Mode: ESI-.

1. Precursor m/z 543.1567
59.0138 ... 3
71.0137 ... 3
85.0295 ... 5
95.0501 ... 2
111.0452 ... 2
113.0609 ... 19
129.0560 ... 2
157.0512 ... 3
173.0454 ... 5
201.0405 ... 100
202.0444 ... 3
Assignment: Tentative composition C20H31O17-. Energy setting: 27.5.
Fragment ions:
85.0295 C4H5O2-
113.0609 C6H9O2-
173.0454 C7H9O5-
201.0405 C8H9O6-

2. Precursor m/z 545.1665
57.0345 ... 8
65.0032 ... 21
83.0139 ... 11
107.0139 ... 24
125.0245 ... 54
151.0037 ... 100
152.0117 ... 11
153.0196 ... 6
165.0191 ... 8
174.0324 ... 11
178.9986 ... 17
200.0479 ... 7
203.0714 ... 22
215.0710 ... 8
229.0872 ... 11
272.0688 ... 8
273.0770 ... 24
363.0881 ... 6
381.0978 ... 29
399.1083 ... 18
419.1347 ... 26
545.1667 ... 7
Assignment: Ion C27H29O12-, likely [M-H]- of C27H30O12; structure open. Likely class: Flavonoids. Energy setting: 27.5.
Fragment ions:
57.0345 C3H5O-
65.0032 C4HO-
83.0139 C4H3O2-
125.0245 C6H5O3-
152.0117 C7H4O4-•
153.0196 C7H5O4-
165.0191 C8H5O4-
174.0324 C10H6O3-•
203.0714 C12H11O3-
215.0710 C13H11O3-
229.0872 C14H13O3-
273.0770 C15H13O5-
363.0881 C21H15O6-
381.0978 C21H17O7-
399.1083 C21H19O8-
419.1347 C21H23O9-
545.1667 precursor

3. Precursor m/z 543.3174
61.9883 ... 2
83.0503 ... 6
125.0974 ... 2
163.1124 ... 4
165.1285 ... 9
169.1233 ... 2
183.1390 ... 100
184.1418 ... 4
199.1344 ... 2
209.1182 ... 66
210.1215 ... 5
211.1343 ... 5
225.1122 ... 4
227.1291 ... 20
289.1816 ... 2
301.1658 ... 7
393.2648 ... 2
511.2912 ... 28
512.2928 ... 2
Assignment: Ion C28H47O10-, likely [M-H]- of C28H48O10; structure open. Energy setting: 27.5.
Fragment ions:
83.0503 C5H7O-
165.1285 C11H17O-
183.1390 C11H19O2-
209.1182 C12H17O3-
211.1343 C12H19O3-
227.1291 C12H19O4-
301.1658 C15H25O6-
511.2912 C27H43O9-

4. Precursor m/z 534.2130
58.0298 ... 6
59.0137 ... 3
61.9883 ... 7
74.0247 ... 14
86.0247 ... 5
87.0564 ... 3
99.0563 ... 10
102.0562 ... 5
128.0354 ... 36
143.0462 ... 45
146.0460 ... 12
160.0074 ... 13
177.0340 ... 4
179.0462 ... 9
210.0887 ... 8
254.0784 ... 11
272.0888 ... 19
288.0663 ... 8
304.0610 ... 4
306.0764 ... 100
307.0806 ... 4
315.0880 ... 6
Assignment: Ion C22H36N3O10S-, likely [M-H]- of C22H37N3O10S; structure open. Likely class: Carboxylic acids and derivatives. Energy setting: 27.5.
Fragment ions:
58.0298 C2H4NO-
74.0247 C2H4NO2-
86.0247 C3H4NO2-
99.0563 C4H7N2O-
102.0562 C4H8NO2-
128.0354 C5H6NO3-
143.0462 C5H7N2O3-
146.0460 C5H8NO4-
160.0074 C5H6NO3S-
179.0462 C8H7N2O3-
210.0887 C9H12N3O3-
254.0784 C10H12N3O5-
272.0888 C10H14N3O6-
306.0764 C10H16N3O6S-
315.0880 C9H19N2O8S-

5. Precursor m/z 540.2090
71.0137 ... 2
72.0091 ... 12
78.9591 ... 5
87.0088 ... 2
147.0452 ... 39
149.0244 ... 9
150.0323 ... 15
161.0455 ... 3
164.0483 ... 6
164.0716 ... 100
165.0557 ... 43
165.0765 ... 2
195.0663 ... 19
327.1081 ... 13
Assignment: Formula C25H35NO12 ([M-H]-), rings plus double bonds: 9. No structure assigned. Energy setting: 27.5.
Fragment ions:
72.0091 C2H2NO2-
147.0452 C9H7O2-
149.0244 C8H5O3-
150.0323 C8H6O3-•
164.0716 C9H10NO2-
165.0557 C9H9O3-
195.0663 C10H11O4-
327.1081 C15H19O8-

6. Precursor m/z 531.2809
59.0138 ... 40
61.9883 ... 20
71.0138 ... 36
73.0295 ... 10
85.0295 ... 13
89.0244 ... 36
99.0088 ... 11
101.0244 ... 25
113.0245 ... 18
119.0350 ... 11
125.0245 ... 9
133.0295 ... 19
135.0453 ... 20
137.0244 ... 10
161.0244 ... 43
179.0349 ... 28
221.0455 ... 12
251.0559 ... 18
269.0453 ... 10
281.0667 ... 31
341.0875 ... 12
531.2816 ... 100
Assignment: Formula only (level 4): ion C26H43O11-; adduct uncertain. Energy setting: 27.5.
Fragment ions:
59.0138 C2H3O2-
71.0138 C3H3O2-
73.0295 C3H5O2-
85.0295 C4H5O2-
89.0244 C3H5O3-
99.0088 C4H3O3-
101.0244 C4H5O3-
113.0245 C5H5O3-
119.0350 C4H7O4-
125.0245 C6H5O3-
133.0295 C8H5O2-
135.0453 C8H7O2-
137.0244 C7H5O3-
161.0244 C9H5O3-
179.0349 C9H7O4-
221.0455 C11H9O5-
251.0559 C12H11O6-
269.0453 C15H9O5-
281.0667 C13H13O7-
531.2816 precursor

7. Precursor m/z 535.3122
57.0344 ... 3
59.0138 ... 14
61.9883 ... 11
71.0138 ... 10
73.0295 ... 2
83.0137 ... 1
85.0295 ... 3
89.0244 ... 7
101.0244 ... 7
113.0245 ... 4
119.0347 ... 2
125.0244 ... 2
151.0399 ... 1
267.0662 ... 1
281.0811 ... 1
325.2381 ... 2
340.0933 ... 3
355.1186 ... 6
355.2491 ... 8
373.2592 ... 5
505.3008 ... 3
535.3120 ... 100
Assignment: The ion is C26H47O11-. Energy setting: 27.5.
Fragment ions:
57.0344 C3H5O-
59.0138 C2H3O2-
71.0138 C3H3O2-
73.0295 C3H5O2-
83.0137 C4H3O2-
85.0295 C4H5O2-
89.0244 C3H5O3-
101.0244 C4H5O3-
113.0245 C5H5O3-
119.0347 C4H7O4-
125.0244 C6H5O3-
151.0399 C8H7O3-
267.0662 C16H11O4-
325.2381 C19H33O4-
355.2491 C20H35O5-
373.2592 C20H37O6-
535.3120 precursor

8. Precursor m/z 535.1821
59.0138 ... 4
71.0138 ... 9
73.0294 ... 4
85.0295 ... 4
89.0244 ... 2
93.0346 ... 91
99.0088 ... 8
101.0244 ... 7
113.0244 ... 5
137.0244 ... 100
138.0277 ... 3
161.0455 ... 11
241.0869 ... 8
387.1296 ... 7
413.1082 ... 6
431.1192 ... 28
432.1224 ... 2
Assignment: Ion C26H31O12-, likely [M-H]- of C26H32O12; structure open. Energy setting: 27.5.
Fragment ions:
71.0138 C3H3O2-
73.0294 C3H5O2-
93.0346 C6H5O-
99.0088 C4H3O3-
101.0244 C4H5O3-
113.0244 C5H5O3-
137.0244 C7H5O3-
161.0455 C6H9O5-
241.0869 C15H13O3-
387.1296 C17H23O10-
413.1082 C18H21O11-
431.1192 C18H23O12-

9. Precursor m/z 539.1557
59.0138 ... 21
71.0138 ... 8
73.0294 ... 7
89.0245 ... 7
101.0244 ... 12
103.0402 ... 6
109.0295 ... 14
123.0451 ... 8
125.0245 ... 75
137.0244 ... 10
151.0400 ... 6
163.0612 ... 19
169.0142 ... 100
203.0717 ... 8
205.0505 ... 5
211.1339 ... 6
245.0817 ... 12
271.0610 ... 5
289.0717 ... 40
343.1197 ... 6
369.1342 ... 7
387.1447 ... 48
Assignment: Ion C28H27O11-, likely [M-H]- of C28H28O11; structure open. Energy setting: 27.5.
Fragment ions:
59.0138 C2H3O2-
71.0138 C3H3O2-
73.0294 C3H5O2-
89.0245 C3H5O3-
101.0244 C4H5O3-
103.0402 C4H7O3-
109.0295 C6H5O2-
123.0451 C7H7O2-
125.0245 C6H5O3-
137.0244 C7H5O3-
151.0400 C8H7O3-
163.0612 C6H11O5-
169.0142 C7H5O5-
203.0717 C12H11O3-
205.0505 C11H9O4-
211.1339 C12H19O3-
245.0817 C14H13O4-
271.0610 C15H11O5-
289.0717 C15H13O6-
343.1197 C19H19O6-
369.1342 C21H21O6-
387.1447 C21H23O7-

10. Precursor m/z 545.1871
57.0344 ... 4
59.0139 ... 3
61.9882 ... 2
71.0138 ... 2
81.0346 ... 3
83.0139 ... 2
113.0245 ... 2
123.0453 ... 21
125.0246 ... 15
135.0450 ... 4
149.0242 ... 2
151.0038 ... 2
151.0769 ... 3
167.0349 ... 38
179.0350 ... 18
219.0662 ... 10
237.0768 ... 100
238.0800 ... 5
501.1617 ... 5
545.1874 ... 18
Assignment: The ion is C24H33O14-. Energy setting: 27.5.
Fragment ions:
123.0453 C7H7O2-
125.0246 C6H5O3-
135.0450 C8H7O2-
167.0349 C8H7O4-
179.0350 C9H7O4-
219.0662 C12H11O4-
237.0768 C12H13O5-
501.1617 C22H29O13-
545.1874 precursor

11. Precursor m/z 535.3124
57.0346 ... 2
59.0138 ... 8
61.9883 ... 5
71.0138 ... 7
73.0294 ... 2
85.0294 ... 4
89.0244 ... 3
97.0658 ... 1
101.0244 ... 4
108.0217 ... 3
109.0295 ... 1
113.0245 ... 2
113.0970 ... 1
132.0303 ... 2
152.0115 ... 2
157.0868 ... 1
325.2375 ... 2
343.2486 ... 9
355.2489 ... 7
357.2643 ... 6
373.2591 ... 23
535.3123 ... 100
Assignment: The ion is C26H47O11-. Energy setting: 27.5.
Fragment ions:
57.0346 C3H5O-
59.0138 C2H3O2-
71.0138 C3H3O2-
73.0294 C3H5O2-
85.0294 C4H5O2-
89.0244 C3H5O3-
97.0658 C6H9O-
101.0244 C4H5O3-
108.0217 C6H4O2-•
109.0295 C6H5O2-
113.0245 C5H5O3-
113.0970 C7H13O-
157.0868 C8H13O3-
343.2486 C19H35O5-
355.2489 C20H35O5-
357.2643 C20H37O5-
373.2591 C20H37O6-
535.3123 precursor

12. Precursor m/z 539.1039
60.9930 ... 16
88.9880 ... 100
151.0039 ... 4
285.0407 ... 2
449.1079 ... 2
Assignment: Ion C23H23O15-; neutral C23H24O15, RDBE 12; structure open. Energy setting: 27.5.
Fragment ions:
60.9930 CHO3-
88.9880 C2HO4-

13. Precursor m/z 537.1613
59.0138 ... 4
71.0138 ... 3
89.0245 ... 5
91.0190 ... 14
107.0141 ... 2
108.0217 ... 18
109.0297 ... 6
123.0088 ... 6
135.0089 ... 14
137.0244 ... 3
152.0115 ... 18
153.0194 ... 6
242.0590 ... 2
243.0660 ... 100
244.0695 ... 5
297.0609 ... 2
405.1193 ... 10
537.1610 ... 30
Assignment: Ion C25H29O13-, likely [M-H]- of C25H30O13; structure open. Energy setting: 27.5.
Fragment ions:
59.0138 C2H3O2-
89.0245 C3H5O3-
108.0217 C6H4O2-•
109.0297 C6H5O2-
152.0115 C7H4O4-•
153.0194 C7H5O4-
243.0660 C14H11O4-
405.1193 C20H21O9-
537.1610 precursor

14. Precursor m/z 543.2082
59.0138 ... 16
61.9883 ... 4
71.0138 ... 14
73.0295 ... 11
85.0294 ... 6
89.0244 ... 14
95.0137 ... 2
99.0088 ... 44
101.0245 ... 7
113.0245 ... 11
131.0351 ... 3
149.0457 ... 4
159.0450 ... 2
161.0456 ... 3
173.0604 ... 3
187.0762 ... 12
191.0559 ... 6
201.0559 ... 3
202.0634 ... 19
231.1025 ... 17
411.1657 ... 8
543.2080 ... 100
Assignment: The ion is C25H35O13-. Energy setting: 27.5.
Fragment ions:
59.0138 C2H3O2-
71.0138 C3H3O2-
73.0295 C3H5O2-
85.0294 C4H5O2-
89.0244 C3H5O3-
95.0137 C5H3O2-
99.0088 C4H3O3-
101.0245 C4H5O3-
113.0245 C5H5O3-
131.0351 C5H7O4-
149.0457 C5H9O5-
161.0456 C6H9O5-
173.0604 C11H9O2-
187.0762 C12H11O2-
191.0559 C7H11O6-
201.0559 C12H9O3-
202.0634 C12H10O3-•
231.1025 C14H15O3-
411.1657 C20H27O9-
543.2080 precursor

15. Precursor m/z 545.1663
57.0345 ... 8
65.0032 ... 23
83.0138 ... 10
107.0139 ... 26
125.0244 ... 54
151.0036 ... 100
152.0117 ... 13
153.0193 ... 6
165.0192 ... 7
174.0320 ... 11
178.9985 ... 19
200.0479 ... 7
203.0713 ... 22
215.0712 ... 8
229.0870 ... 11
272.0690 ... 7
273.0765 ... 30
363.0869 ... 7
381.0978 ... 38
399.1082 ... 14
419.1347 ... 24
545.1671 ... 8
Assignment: Ion C27H29O12-, likely [M-H]- of C27H30O12; structure open. Likely class: Flavonoids. Energy setting: 27.5.
Fragment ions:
57.0345 C3H5O-
65.0032 C4HO-
83.0138 C4H3O2-
125.0244 C6H5O3-
152.0117 C7H4O4-•
153.0193 C7H5O4-
165.0192 C8H5O4-
174.0320 C10H6O3-•
203.0713 C12H11O3-
215.0712 C13H11O3-
229.0870 C14H13O3-
273.0765 C15H13O5-
363.0869 C21H15O6-
381.0978 C21H17O7-
399.1082 C21H19O8-
419.1347 C21H23O9-
545.1671 precursor

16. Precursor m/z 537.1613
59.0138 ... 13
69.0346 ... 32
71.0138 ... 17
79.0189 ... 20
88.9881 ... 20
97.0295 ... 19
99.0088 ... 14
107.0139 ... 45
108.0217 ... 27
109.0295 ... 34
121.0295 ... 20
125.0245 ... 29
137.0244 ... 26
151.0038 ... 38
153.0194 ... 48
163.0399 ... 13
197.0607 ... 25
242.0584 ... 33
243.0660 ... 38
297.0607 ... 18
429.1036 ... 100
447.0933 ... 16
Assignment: Ion C25H29O13-, likely [M-H]- of C25H30O13; structure open. Likely class: Benzene and substituted derivatives. Energy setting: 27.5.
Fragment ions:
59.0138 C2H3O2-
69.0346 C4H5O-
71.0138 C3H3O2-
79.0189 C5H3O-
88.9881 C2HO4-
97.0295 C5H5O2-
99.0088 C4H3O3-
108.0217 C6H4O2-•
109.0295 C6H5O2-
121.0295 C7H5O2-
125.0245 C6H5O3-
137.0244 C7H5O3-
153.0194 C7H5O4-
163.0399 C9H7O3-
197.0607 C13H9O2-
242.0584 C14H10O4-•
243.0660 C14H11O4-
429.1036 C18H21O12-
447.0933 C21H19O11-
Structure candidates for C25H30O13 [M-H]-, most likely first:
O=C(OCc1ccccc1)c1cc(O)ccc1OC1OC(CO)C(O)C(O)C1OC1OCC(O)(CO)C1O (in silico) (0.13)
O=C(OCc1ccccc1)c1c(O)cccc1OC1OC(CO)C(O)C(O)C1OC1OCC(O)(CO)C1O (0.08)
other (0.79)

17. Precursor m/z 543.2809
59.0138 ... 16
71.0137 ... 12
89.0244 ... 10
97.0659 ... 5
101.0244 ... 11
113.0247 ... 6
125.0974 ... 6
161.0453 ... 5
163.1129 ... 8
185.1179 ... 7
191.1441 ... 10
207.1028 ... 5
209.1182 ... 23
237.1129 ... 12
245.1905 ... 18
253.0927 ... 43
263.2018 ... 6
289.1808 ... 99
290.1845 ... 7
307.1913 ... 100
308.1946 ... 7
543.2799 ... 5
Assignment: The ion is C27H43O11-. Energy setting: 27.5.
Fragment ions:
59.0138 C2H3O2-
71.0137 C3H3O2-
89.0244 C3H5O3-
97.0659 C6H9O-
101.0244 C4H5O3-
113.0247 C5H5O3-
125.0974 C8H13O-
161.0453 C6H9O5-
163.1129 C11H15O-
185.1179 C10H17O3-
191.1441 C13H19O-
207.1028 C12H15O3-
209.1182 C12H17O3-
237.1129 C13H17O4-
245.1905 C17H25O-
253.0927 C9H17O8-
263.2018 C17H27O2-
289.1808 C18H25O3-
307.1913 C18H27O4-
543.2799 precursor

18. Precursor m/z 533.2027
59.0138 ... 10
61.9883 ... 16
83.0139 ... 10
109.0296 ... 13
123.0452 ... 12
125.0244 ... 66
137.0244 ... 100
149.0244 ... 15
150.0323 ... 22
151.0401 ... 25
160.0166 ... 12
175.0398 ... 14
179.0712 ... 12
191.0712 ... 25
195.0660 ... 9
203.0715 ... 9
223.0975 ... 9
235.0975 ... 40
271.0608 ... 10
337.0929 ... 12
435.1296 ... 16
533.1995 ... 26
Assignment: Tentative composition C27H33O11-. Energy setting: 27.5.
Fragment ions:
59.0138 C2H3O2-
83.0139 C4H3O2-
109.0296 C6H5O2-
123.0452 C7H7O2-
125.0244 C6H5O3-
137.0244 C7H5O3-
149.0244 C8H5O3-
150.0323 C8H6O3-•
151.0401 C8H7O3-
175.0398 C10H7O3-
179.0712 C10H11O3-
191.0712 C11H11O3-
195.0660 C10H11O4-
203.0715 C12H11O3-
223.0975 C12H15O4-
235.0975 C13H15O4-
271.0608 C15H11O5-
337.0929 C16H17O8-
435.1296 C21H23O10-
533.1995 precursor

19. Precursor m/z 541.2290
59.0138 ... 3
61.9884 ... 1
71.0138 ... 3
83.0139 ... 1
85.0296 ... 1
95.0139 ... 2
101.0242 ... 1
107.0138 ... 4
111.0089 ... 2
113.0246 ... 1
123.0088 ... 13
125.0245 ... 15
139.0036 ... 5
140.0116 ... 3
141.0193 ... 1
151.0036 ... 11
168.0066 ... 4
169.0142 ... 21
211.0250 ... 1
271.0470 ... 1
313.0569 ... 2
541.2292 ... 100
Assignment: Ion C26H37O12-, likely [M-H]- of C26H38O12; structure open. Energy setting: 27.5.
Fragment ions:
59.0138 C2H3O2-
71.0138 C3H3O2-
83.0139 C4H3O2-
85.0296 C4H5O2-
95.0139 C5H3O2-
101.0242 C4H5O3-
111.0089 C5H3O3-
113.0246 C5H5O3-
125.0245 C6H5O3-
140.0116 C6H4O4-•
141.0193 C6H5O4-
168.0066 C7H4O5-•
169.0142 C7H5O5-
211.0250 C9H7O6-
271.0470 C11H11O8-
313.0569 C13H13O9-
541.2292 precursor

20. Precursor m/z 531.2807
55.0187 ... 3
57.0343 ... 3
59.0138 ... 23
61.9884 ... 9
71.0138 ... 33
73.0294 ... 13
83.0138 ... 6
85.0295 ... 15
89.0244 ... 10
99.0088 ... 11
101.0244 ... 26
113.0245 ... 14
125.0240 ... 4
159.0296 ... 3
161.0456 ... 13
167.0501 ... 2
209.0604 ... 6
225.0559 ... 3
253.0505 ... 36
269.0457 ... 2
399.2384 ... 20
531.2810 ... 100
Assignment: The ion is C26H43O11-. Likely class: Prenol lipids. Energy setting: 27.5.
Fragment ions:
55.0187 C3H3O-
57.0343 C3H5O-
59.0138 C2H3O2-
71.0138 C3H3O2-
73.0294 C3H5O2-
83.0138 C4H3O2-
85.0295 C4H5O2-
89.0244 C3H5O3-
99.0088 C4H3O3-
101.0244 C4H5O3-
113.0245 C5H5O3-
125.0240 C6H5O3-
159.0296 C6H7O5-
161.0456 C6H9O5-
167.0501 C12H7O-
209.0604 C14H9O2-
225.0559 C14H9O3-
253.0505 C15H9O4-
269.0457 C15H9O5-
399.2384 C21H35O7-
531.2810 precursor

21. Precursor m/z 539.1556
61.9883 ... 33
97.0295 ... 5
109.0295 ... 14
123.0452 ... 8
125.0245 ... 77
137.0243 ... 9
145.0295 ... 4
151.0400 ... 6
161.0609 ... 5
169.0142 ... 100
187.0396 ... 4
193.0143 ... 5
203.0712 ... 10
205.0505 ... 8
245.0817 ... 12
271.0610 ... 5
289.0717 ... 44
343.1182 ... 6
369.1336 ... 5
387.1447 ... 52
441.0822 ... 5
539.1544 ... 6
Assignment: The ion is C28H27O11-. Energy setting: 27.5.
Fragment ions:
97.0295 C5H5O2-
109.0295 C6H5O2-
123.0452 C7H7O2-
125.0245 C6H5O3-
137.0243 C7H5O3-
145.0295 C9H5O2-
151.0400 C8H7O3-
161.0609 C10H9O2-
169.0142 C7H5O5-
187.0396 C11H7O3-
193.0143 C9H5O5-
203.0712 C12H11O3-
205.0505 C11H9O4-
245.0817 C14H13O4-
271.0610 C15H11O5-
289.0717 C15H13O6-
343.1182 C19H19O6-
369.1336 C21H21O6-
387.1447 C21H23O7-
441.0822 C22H17O10-
539.1544 precursor

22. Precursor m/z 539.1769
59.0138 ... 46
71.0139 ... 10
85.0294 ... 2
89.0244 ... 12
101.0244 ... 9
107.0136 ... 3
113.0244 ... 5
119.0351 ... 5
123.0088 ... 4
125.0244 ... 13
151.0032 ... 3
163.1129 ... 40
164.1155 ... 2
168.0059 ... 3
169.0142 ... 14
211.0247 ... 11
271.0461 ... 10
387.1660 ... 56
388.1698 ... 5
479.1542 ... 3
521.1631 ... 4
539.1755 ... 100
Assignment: Ion C25H31O13-, likely [M-H]- of C25H32O13; structure open. Likely class: Fatty Acyls. Energy setting: 27.5.
Fragment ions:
59.0138 C2H3O2-
71.0139 C3H3O2-
85.0294 C4H5O2-
89.0244 C3H5O3-
101.0244 C4H5O3-
113.0244 C5H5O3-
119.0351 C4H7O4-
125.0244 C6H5O3-
163.1129 C11H15O-
169.0142 C7H5O5-
211.0247 C9H7O6-
271.0461 C11H11O8-
387.1660 C18H27O9-
539.1755 precursor
Structure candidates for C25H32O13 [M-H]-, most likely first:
O=C(O)CC1CCC(=O)C1CC=CCCOC1OC(COC(=O)c2cc(O)c(O)c(O)c2)C(O)C(O)C1O (0.11)
CC(C=CCC1C(=O)CCC1CC(=O)O)OC1OC(COC(=O)c2cc(O)c(O)c(O)c2)C(O)C(O)C1O (0.06)
other (0.83)

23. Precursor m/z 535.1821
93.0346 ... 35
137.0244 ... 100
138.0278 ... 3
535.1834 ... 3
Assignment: Ion C26H31O12-, likely [M-H]- of C26H32O12; structure open. Energy setting: 27.5.
Fragment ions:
93.0346 C6H5O-
137.0244 C7H5O3-
535.1834 precursor

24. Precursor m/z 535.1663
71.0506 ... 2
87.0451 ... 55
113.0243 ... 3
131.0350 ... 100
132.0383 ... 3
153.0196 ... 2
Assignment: The ion is C22H31O15-. Energy setting: 27.5.
Fragment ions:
87.0451 C4H7O2-
131.0350 C5H7O4-

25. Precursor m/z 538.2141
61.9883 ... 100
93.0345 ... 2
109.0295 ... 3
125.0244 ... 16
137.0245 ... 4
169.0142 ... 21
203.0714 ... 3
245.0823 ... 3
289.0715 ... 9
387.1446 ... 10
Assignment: Precursor ion composition C22H36NO14-; no structure assigned. Energy setting: 27.5.
Fragment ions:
125.0244 C6H5O3-
137.0245 C7H5O3-
169.0142 C7H5O5-
289.0715 C15H13O6-
387.1446 C21H23O7-

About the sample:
Source given for the study: Saraca dives
Mass spectrometer: Q Exactive
Data set: Reference metabolome of Saraca dives, several tissues, redundant spectra removed
